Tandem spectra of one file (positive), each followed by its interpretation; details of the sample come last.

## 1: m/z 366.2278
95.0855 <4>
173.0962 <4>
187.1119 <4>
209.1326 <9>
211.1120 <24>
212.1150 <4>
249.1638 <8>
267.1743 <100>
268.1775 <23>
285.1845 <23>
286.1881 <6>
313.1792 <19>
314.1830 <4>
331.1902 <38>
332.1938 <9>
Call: Ion C20H32NO5+, likely [M+NH4]+ of C20H28O5; structure open. Class: Prenol lipids. Estimated probability 0.95. It comes off at 3.3 min.
Fragment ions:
- 173.0962 = C12H13O+
- 249.1638 = C19H21+
- 267.1743 = C19H23O+ (loss of CH9NO4)
- 285.1845 = C19H25O2+ (loss of CH7NO3)
- 313.1792 = C20H25O3+ (loss of 2 H2O + NH3)
- 331.1902 = C20H27O4+ (loss of H2O + NH3)

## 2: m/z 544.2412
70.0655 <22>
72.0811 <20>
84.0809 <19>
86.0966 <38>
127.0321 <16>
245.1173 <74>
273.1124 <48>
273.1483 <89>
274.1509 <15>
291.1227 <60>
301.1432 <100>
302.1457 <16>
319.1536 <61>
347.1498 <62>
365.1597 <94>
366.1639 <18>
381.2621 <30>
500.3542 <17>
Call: Ion formula C25H38NO12+; adduct and structure open. Estimated probability 0.98. It comes off at 3.0 min.
Fragment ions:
- 245.1173 = C15H17O3+
- 273.1124 = C16H17O4+
- 273.1483 = C17H21O3+
- 291.1227 = C16H19O5+
- 301.1432 = C18H21O4+
- 319.1536 = C18H23O5+
- 347.1498 = C19H23O6+
- 365.1597 = C19H25O7+
- 381.2621 = C22H37O5+

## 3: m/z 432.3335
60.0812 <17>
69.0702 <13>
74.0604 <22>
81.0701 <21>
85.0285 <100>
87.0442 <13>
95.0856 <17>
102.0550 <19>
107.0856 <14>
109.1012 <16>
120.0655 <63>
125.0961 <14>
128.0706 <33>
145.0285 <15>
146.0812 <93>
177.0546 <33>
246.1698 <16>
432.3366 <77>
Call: Fragments are those of a acylcarnitine. Mass fits CAR 16:0;O2, C23H45NO6, as [M+H]+. It comes off at 3.3 min.
Fragment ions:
- 60.0812 = C3H10N+
- 69.0702 = C5H9+
- 74.0604 = C3H8NO+
- 81.0701 = C6H9+
- 85.0285 = C4H5O2+
- 87.0442 = C4H7O2+
- 95.0856 = C7H11+
- 102.0550 = C4H8NO2+
- 107.0856 = C8H11+
- 109.1012 = C8H13+
- 120.0655 = C4H10NO3+
- 125.0961 = C8H13O+
- 128.0706 = C6H10NO2+
- 145.0285 = C9H5O2+
- 146.0812 = C6H12NO3+
- 177.0546 = C10H9O3+
- 246.1698 = C12H24NO4+
- 432.3366 = C23H46NO6+ (precursor)

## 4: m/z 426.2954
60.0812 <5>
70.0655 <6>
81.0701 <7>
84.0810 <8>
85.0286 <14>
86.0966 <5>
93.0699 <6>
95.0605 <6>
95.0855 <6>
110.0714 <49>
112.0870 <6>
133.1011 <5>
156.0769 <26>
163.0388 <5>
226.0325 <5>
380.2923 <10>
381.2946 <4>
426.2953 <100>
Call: Best ion formula, uncertain: C22H40N3O5+. Estimated probability 0.53. It comes off at 3.2 min.
Fragment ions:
- 60.0812 = C3H10N+
- 70.0655 = C4H8N+
- 81.0701 = C6H9+
- 84.0810 = C5H10N+
- 85.0286 = C4H5O2+
- 86.0966 = C5H12N+
- 93.0699 = C7H9+
- 95.0605 = C5H7N2+
- 95.0855 = C7H11+
- 110.0714 = C5H8N3+
- 112.0870 = C5H10N3+
- 133.1011 = C10H13+
- 156.0769 = C6H10N3O2+
- 163.0388 = C9H7O3+
- 380.2923 = C21H38N3O3+ (loss of CH2O2)
- 426.2953 = C22H40N3O5+ (precursor)

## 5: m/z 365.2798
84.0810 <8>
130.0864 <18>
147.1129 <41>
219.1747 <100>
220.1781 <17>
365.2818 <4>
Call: Ion C21H37N2O3+, likely [M+H]+ of C21H36N2O3; structure open. Class: Carboxylic acids and derivatives. Estimated probability 0.99. It comes off at 3.1 min.
Candidates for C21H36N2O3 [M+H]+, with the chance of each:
- 20% CC(C)(C)c1cc(CNCCCCC(N)C(=O)O)cc(C(C)(C)C)c1O (in silico)
- 80% none of these
Fragment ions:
- 84.0810 = C5H10N+
- 130.0864 = C6H12NO2+
- 147.1129 = C6H15N2O2+
- 219.1747 = C15H23O+
- 365.2818 = C21H37N2O3+ (precursor)

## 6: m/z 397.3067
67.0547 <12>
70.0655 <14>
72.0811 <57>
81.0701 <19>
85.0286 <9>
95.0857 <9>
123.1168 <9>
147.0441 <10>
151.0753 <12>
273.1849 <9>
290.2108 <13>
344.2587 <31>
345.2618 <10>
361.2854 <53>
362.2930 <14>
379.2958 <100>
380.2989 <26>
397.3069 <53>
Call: Ion formula C22H41N2O4+; adduct and structure open. May be an in-source fragment. Estimated probability 0.97. It comes off at 3.0 min.
Fragment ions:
- 67.0547 = C5H7+
- 70.0655 = C4H8N+
- 72.0811 = C4H10N+
- 81.0701 = C6H9+
- 85.0286 = C4H5O2+
- 95.0857 = C7H11+
- 123.1168 = C9H15+
- 147.0441 = C9H7O2+
- 151.0753 = C9H11O2+
- 344.2587 = C22H34NO2+ (loss of 2 H2O + NH3)
- 361.2854 = C22H37N2O2+ (loss of 2 H2O)
- 362.2930 = C22H38N2O2+•
- 379.2958 = C22H39N2O3+ (loss of H2O)
- 397.3069 = C22H41N2O4+ (precursor)

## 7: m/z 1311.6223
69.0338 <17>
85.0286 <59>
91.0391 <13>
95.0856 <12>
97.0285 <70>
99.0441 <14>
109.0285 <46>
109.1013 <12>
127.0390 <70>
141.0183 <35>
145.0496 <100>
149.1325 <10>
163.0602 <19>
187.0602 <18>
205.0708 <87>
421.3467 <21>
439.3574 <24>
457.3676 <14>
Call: Ion formula C61H99O30+; adduct and structure open. Estimated probability 0.92. It comes off at 3.0 min.
Fragment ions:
- 69.0338 = C4H5O+
- 85.0286 = C4H5O2+
- 91.0391 = C3H7O3+
- 95.0856 = C7H11+
- 97.0285 = C5H5O2+
- 99.0441 = C5H7O2+
- 109.0285 = C6H5O2+
- 109.1013 = C8H13+
- 127.0390 = C6H7O3+
- 141.0183 = C6H5O4+
- 145.0496 = C6H9O4+
- 149.1325 = C11H17+
- 163.0602 = C6H11O5+
- 187.0602 = C8H11O5+
- 205.0708 = C8H13O6+
- 421.3467 = C30H45O+
- 439.3574 = C30H47O2+
- 457.3676 = C30H49O3+

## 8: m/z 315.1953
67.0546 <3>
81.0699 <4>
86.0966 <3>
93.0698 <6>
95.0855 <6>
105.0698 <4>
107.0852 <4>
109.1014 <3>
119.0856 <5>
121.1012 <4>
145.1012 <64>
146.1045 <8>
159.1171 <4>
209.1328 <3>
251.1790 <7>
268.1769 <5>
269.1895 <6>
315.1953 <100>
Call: Ion formula C20H27O3+; adduct and structure open. Estimated probability 1.00. It comes off at 3.4 min.
Fragment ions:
- 67.0546 = C5H7+
- 81.0699 = C6H9+
- 93.0698 = C7H9+
- 95.0855 = C7H11+
- 105.0698 = C8H9+
- 107.0852 = C8H11+
- 109.1014 = C8H13+
- 119.0856 = C9H11+
- 145.1012 = C11H13+
- 159.1171 = C12H15+
- 209.1328 = C16H17+
- 251.1790 = C19H23+ (loss of CH2O2 + H2O)
- 269.1895 = C19H25O+ (loss of CH2O2)
- 315.1953 = C20H27O3+ (precursor)

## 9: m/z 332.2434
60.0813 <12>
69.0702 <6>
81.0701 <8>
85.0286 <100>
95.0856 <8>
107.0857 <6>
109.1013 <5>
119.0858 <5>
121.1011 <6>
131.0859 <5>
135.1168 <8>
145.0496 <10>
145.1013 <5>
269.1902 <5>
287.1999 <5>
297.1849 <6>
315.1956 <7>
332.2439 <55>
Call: [M+H]+ of CAR 10:0;O, C17H33NO5 (rule-based lipid annotation). It comes off at 3.3 min.
Fragment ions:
- 60.0813 = C3H10N+
- 69.0702 = C5H9+
- 81.0701 = C6H9+
- 85.0286 = C4H5O2+
- 95.0856 = C7H11+
- 107.0857 = C8H11+
- 109.1013 = C8H13+
- 119.0858 = C9H11+
- 131.0859 = C10H11+
- 135.1168 = C10H15+
- 145.0496 = C6H9O4+
- 145.1013 = C11H13+
- 332.2439 = C17H34NO5+ (precursor)

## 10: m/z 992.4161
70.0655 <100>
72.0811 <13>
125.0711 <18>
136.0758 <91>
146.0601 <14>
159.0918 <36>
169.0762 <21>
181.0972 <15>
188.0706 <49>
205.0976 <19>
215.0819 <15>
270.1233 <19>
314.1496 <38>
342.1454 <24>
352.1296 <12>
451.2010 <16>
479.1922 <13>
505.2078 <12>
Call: Legumenin, CC(C)C1NC(=O)C2NC(=O)C(Cc3ccc(O)cc3)NC(=O)C3CCCN3C(=O)C3CC(Oc4ccc(cc4)CC(NC1=O)C(=O)NC(C(C)O)C(=O)NC(C(=O)O)Cc1cn2c2ccccc12)C(=O)N3 or a close isomer (C50H57N9O13, [M+H]+). Estimated probability 0.93. It comes off at 3.2 min.
Candidates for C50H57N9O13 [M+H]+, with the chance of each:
- 40% Legumenin, CC(C)C1NC(=O)C2NC(=O)C(Cc3ccc(O)cc3)NC(=O)C3CCCN3C(=O)C3CC(Oc4ccc(cc4)CC(NC1=O)C(=O)NC(C(C)O)C(=O)NC(C(=O)O)Cc1cn2c2ccccc12)C(=O)N3
- 60% none of these
Fragment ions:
- 70.0655 = C4H8N+
- 72.0811 = C4H10N+
- 125.0711 = C6H9N2O+
- 136.0758 = C8H10NO+
- 146.0601 = C9H8NO+
- 159.0918 = C10H11N2+
- 169.0762 = C11H9N2+
- 181.0972 = C9H13N2O2+
- 188.0706 = C11H10NO2+
- 205.0976 = C11H13N2O2+
- 215.0819 = C12H11N2O2+
- 270.1233 = C15H16N3O2+
- 314.1496 = C17H20N3O3+

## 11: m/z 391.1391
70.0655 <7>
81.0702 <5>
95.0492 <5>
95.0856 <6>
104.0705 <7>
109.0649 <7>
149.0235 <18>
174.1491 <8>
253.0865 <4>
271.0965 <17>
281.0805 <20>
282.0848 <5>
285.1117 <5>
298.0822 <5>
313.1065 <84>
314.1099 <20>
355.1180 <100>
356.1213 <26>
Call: Ion C20H23O8+, likely [M+H]+ of C20H22O8; structure open. Estimated probability 0.94. It comes off at 3.0 min.
Fragment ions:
- 81.0702 = C6H9+
- 95.0492 = C6H7O+
- 95.0856 = C7H11+
- 109.0649 = C7H9O+
- 149.0235 = C8H5O3+
- 253.0865 = C16H13O3+
- 271.0965 = C16H15O4+
- 281.0805 = C17H13O4+
- 285.1117 = C17H17O4+
- 313.1065 = C18H17O5+ (loss of C2H6O3)
- 355.1180 = C20H19O6+ (loss of 2 H2O)

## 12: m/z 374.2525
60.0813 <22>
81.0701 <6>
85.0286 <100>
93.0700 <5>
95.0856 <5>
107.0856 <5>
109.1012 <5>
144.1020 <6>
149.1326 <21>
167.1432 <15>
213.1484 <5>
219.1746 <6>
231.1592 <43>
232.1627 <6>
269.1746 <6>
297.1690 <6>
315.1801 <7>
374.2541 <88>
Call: Level 3: CAR 12:1;O2 | C19H35NO6 | [M+H]+. It comes off at 3.2 min.
Fragment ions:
- 60.0813 = C3H10N+
- 81.0701 = C6H9+
- 85.0286 = C4H5O2+
- 93.0700 = C7H9+
- 95.0856 = C7H11+
- 107.0856 = C8H11+
- 109.1012 = C8H13+
- 144.1020 = C7H14NO2+
- 149.1326 = C11H17+
- 167.1432 = C11H19O+
- 213.1484 = C12H21O3+
- 231.1592 = C12H23O4+
- 269.1746 = C15H25O4+
- 297.1690 = C16H25O5+ (loss of C3H11NO)
- 315.1801 = C16H27O6+ (loss of C3H9N)
- 374.2541 = C19H36NO6+ (precursor)

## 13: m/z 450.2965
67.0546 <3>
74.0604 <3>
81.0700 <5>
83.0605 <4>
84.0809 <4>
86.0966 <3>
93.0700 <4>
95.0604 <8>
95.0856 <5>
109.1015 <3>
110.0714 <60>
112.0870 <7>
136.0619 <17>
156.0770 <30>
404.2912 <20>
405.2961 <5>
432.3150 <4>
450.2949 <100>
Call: Ion C24H40N3O5+, likely [M+H]+ of C24H39N3O5; structure open. Class: Carboxylic acids and derivatives. Estimated probability 0.75. It comes off at 3.3 min.
Fragment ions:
- 67.0546 = C5H7+
- 74.0604 = C3H8NO+
- 81.0700 = C6H9+
- 83.0605 = C4H7N2+
- 84.0809 = C5H10N+
- 86.0966 = C5H12N+
- 93.0700 = C7H9+
- 95.0604 = C5H7N2+
- 95.0856 = C7H11+
- 109.1015 = C8H13+
- 110.0714 = C5H8N3+
- 112.0870 = C5H10N3+
- 156.0770 = C6H10N3O2+
- 404.2912 = C23H38N3O3+ (loss of CH2O2)
- 450.2949 = C24H40N3O5+ (precursor)

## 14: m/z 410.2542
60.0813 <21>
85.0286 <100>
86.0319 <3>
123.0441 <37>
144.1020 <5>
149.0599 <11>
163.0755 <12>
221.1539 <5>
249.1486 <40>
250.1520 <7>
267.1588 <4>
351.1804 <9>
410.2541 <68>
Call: Lipid: CAR 15:4;O2 (C22H35NO6, [M+H]+). The places of the oxygens and of any double bond are not determined. It comes off at 3.2 min.
Fragment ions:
- 60.0813 = C3H10N+
- 85.0286 = C4H5O2+
- 123.0441 = C7H7O2+
- 144.1020 = C7H14NO2+
- 149.0599 = C9H9O2+
- 163.0755 = C10H11O2+
- 221.1539 = C14H21O2+
- 249.1486 = C15H21O3+
- 351.1804 = C19H27O6+ (loss of C3H9N)
- 410.2541 = C22H36NO6+ (precursor)

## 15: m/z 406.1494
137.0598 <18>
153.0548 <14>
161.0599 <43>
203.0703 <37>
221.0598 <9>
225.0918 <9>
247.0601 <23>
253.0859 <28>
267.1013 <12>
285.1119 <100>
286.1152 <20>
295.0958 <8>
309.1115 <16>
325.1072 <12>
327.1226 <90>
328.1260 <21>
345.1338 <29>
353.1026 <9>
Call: Ion C20H24NO8+, likely [M+NH4]+ of C20H20O8; structure open. Estimated probability 0.98. It comes off at 3.2 min.
Candidates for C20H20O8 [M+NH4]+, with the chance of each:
- 12% COc1cc(C2Oc3c(OC)cc(CCC(=O)O)cc3C2C(=O)O)ccc1O (in silico)
- 4% COc1cc(C2OC(O)C3C(c4ccc(O)c(OC)c4)OC(=O)C23)ccc1O
- 4% COc1cc(C2c3cc(O)c(OC)cc3C(CC(=O)O)C2C(=O)O)ccc1O
- 80% none of these
Fragment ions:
- 137.0598 = C8H9O2+
- 153.0548 = C8H9O3+
- 161.0599 = C10H9O2+
- 203.0703 = C12H11O3+
- 221.0598 = C15H9O2+
- 225.0918 = C15H13O2+
- 247.0601 = C13H11O5+
- 253.0859 = C16H13O3+
- 267.1013 = C17H15O3+
- 285.1119 = C17H17O4+
- 295.0958 = C18H15O4+
- 309.1115 = C19H17O4+ (loss of CH7NO4)
- 325.1072 = C19H17O5+ (loss of CH7NO3)
- 327.1226 = C19H19O5+ (loss of CH5NO3)
- 345.1338 = C19H21O6+ (loss of CH3NO2)
- 353.1026 = C20H17O6+ (loss of 2 H2O + NH3)

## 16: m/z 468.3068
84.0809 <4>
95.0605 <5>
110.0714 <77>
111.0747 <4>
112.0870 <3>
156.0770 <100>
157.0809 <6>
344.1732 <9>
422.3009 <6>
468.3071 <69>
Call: Ion C24H42N3O6+, likely [M+H]+ of C24H41N3O6; structure open. Class: Carboxylic acids and derivatives. Estimated probability 0.94. It comes off at 3.0 min.
Fragment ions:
- 95.0605 = C5H7N2+
- 110.0714 = C5H8N3+
- 156.0770 = C6H10N3O2+
- 422.3009 = C23H40N3O4+ (loss of CH2O2)
- 468.3071 = C24H42N3O6+ (precursor)

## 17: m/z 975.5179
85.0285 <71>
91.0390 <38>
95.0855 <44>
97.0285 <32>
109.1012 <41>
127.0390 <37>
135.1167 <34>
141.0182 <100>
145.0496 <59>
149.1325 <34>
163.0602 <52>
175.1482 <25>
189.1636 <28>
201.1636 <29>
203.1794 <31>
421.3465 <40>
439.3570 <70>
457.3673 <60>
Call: Ion formula C48H79O20+; adduct and structure open. Estimated probability 1.00. It comes off at 3.4 min.
Fragment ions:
- 85.0285 = C4H5O2+
- 91.0390 = C3H7O3+
- 95.0855 = C7H11+
- 97.0285 = C5H5O2+
- 109.1012 = C8H13+
- 127.0390 = C6H7O3+
- 135.1167 = C10H15+
- 141.0182 = C6H5O4+
- 145.0496 = C6H9O4+
- 149.1325 = C11H17+
- 163.0602 = C6H11O5+
- 175.1482 = C13H19+
- 189.1636 = C14H21+
- 201.1636 = C15H21+
- 203.1794 = C15H23+
- 421.3465 = C30H45O+
- 439.3570 = C30H47O2+
- 457.3673 = C30H49O3+

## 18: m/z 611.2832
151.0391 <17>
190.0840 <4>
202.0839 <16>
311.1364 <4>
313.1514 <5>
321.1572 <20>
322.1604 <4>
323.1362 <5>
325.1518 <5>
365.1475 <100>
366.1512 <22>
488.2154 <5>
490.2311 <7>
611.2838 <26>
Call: Ion C33H40N4NaO6+, likely [M+Na]+ of C33H40N4O6; structure open. Class: Tetrapyrroles and derivatives. Estimated probability 0.96. It comes off at 3.2 min.
Candidates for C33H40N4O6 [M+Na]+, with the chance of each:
- 46% C=CC1=C(C)C(Cc2[nH]c(Cc3[nH]c(CC4NC(=O)C(C)=C4C=C)c(C)c3CCC(=O)O)c(CCC(=O)O)c2C)NC1=O
- 4% C=CC1=C(C)C(Cc2[nH]c(Cc3[nH]c(CC4NC(=O)C(C=C)=C4C)c(C)c3CCC(=O)O)c(CCC(=O)O)c2C)NC1=O (in silico)
- 50% none of these
Fragment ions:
- 151.0391 = C8H7O3+
- 202.0839 = C10H13NNaO2+
- 611.2838 = C33H40N4NaO6+ (precursor)

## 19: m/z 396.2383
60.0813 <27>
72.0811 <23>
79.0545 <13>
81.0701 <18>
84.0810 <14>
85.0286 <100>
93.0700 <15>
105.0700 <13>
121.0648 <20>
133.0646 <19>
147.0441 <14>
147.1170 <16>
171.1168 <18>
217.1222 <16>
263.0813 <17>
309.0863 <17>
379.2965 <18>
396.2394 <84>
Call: Fragments are those of a acylcarnitine. Mass fits CAR 14:4;O2, C21H33NO6, as [M+H]+. Only the carbons, unsaturation and extra oxygens of the chain are known. It comes off at 3.3 min.
Fragment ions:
- 60.0813 = C3H10N+
- 72.0811 = C4H10N+
- 79.0545 = C6H7+
- 81.0701 = C6H9+
- 84.0810 = C5H10N+
- 85.0286 = C4H5O2+
- 93.0700 = C7H9+
- 105.0700 = C8H9+
- 121.0648 = C8H9O+
- 133.0646 = C9H9O+
- 147.0441 = C9H7O2+
- 147.1170 = C11H15+
- 171.1168 = C13H15+
- 217.1222 = C14H17O2+
- 396.2394 = C21H34NO6+ (precursor)

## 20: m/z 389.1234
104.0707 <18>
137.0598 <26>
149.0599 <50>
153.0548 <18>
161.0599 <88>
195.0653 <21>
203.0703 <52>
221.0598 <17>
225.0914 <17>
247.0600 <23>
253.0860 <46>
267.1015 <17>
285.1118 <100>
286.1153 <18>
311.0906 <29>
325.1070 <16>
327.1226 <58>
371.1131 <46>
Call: Ion C20H21O8+, likely [M+H]+ of C20H20O8; structure open. Estimated probability 0.94. It comes off at 3.2 min.
Candidates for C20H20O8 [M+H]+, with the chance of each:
- 4% COc1cc(C2OC(O)C3C(c4ccc(O)c(OC)c4)OC(=O)C23)ccc1O
- 3% COc1cc(C2C(C(=O)O)C(c3ccc(O)c(OC)c3)C2C(=O)O)ccc1O
- 3% COc1cc(C2c3cc(O)c(OC)cc3C(CC(=O)O)C2C(=O)O)ccc1O
- 3% COc1cc(C2Oc3c(OC)cc(CCC(=O)O)cc3C2C(=O)O)ccc1O (in silico)
- 87% none of these
Fragment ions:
- 137.0598 = C8H9O2+
- 149.0599 = C9H9O2+
- 153.0548 = C8H9O3+
- 161.0599 = C10H9O2+
- 195.0653 = C10H11O4+
- 203.0703 = C12H11O3+
- 221.0598 = C15H9O2+
- 225.0914 = C15H13O2+
- 247.0600 = C13H11O5+
- 253.0860 = C16H13O3+
- 267.1015 = C17H15O3+
- 285.1118 = C17H17O4+
- 311.0906 = C18H15O5+ (loss of C2H6O3)
- 325.1070 = C19H17O5+ (loss of CH2O2 + H2O)
- 327.1226 = C19H19O5+ (loss of CH2O3)
- 371.1131 = C20H19O7+ (loss of H2O)

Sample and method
Sample origin: Mus musculus
MS platform: Q Exactive
Preparation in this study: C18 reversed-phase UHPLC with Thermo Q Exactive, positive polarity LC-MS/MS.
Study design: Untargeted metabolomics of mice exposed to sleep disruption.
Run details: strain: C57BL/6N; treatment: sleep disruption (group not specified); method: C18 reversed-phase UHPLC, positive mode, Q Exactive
Dataset: ONR MouseStudy
Keywords: Sleep disruption
MassIVE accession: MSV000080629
